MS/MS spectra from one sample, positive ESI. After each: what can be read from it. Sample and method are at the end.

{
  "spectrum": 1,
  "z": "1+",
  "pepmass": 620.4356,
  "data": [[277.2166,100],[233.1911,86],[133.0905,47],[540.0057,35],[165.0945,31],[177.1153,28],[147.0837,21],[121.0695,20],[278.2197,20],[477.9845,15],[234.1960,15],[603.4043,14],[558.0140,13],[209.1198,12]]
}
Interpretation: Composition C32H62NO10+; not identified further. Class: Benzene and substituted derivatives. Confidence 1.00. RT = 6.1 min.
Peak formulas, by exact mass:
  603.4043: C32H59O10+ (loss of NH3)
  277.2166: C18H29O2+
  233.1911: C16H25O+

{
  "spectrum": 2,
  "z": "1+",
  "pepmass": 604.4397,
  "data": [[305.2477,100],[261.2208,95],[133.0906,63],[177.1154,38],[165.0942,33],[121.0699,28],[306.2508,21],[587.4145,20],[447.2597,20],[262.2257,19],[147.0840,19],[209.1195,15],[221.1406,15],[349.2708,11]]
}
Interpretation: Composition C32H62NO9+; not identified further. Confidence 0.93. RT = 6.7 min.
Peak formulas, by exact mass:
  587.4145: C32H59O9+ (loss of NH3)
  447.2597: C22H39O9+ (loss of C10H23N)
  305.2477: C20H33O2+
  261.2208: C18H29O+

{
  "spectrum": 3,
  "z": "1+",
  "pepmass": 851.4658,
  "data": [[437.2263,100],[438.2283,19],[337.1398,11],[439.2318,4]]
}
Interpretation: Ion C36H78NaO16P2+, likely [2M+Na]+ of C18H39O8P; structure open. Another ion of the same compound would help confirm this. Confidence 0.90. RT = 5.1 min

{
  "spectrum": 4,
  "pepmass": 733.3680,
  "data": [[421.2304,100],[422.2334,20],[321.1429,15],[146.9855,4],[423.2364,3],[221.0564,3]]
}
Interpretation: Unassigned. RT = 6.3 min

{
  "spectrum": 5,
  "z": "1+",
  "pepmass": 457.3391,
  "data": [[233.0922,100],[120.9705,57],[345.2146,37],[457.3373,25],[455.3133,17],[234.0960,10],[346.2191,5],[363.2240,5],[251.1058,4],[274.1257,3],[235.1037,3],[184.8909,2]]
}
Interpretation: [M+Na]+, C24H51O4P, CCCCC(CC)COP(=O)(OCC(CC)CCCC)OCC(CC)CCCC, Tris(2-ethylhexyl)phosphate [level 2]. RT = 8.7 min.
Peak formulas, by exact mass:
  457.3373: C24H51NaO4P+ (precursor)
  345.2146: C16H35NaO4P+ (loss of C8H16)

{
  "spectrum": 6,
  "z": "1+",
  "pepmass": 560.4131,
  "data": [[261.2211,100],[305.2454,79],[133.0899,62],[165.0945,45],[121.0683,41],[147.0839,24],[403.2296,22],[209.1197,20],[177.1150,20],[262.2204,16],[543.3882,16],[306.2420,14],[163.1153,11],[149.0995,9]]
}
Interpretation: Composition C30H58NO8+; not identified further. Confidence 0.96. RT = 6.7 min.
Peak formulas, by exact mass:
  543.3882: C30H55O8+ (loss of NH3)
  403.2296: C20H35O8+ (loss of C10H23N)
  306.2420: C19H32NO2+
  305.2454: C20H33O2+
  261.2211: C18H29O+

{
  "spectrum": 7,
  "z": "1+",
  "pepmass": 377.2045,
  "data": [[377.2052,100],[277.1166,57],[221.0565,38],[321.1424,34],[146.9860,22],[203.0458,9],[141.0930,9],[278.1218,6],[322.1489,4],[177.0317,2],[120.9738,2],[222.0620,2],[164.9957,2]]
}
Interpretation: Ion C16H35NaO6P+, likely [M+Na]+ of C16H35O6P; structure open. Class: Organic phosphoric acids and derivatives. Confidence 0.99. RT = 6.1 min.
Peak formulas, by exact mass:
  377.2052: C16H35NaO6P+ (precursor)
  321.1424: C12H27NaO6P+ (loss of C4H8)
  277.1166: C10H23NaO5P+ (loss of C6H12O)
  221.0565: C6H15NaO5P+ (loss of C10H20O)
Possible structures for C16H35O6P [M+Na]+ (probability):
  CCCCOCCOP(=O)(OCCCC)OCCOCCCC (in silico), p=0.22
  something else, p=0.78

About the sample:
Source given for the study: animalia
MS platform: maXis
Preparation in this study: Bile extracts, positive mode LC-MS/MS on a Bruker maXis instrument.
Material: bile
Method: positive mode LC-MS/MS, maXis
Study: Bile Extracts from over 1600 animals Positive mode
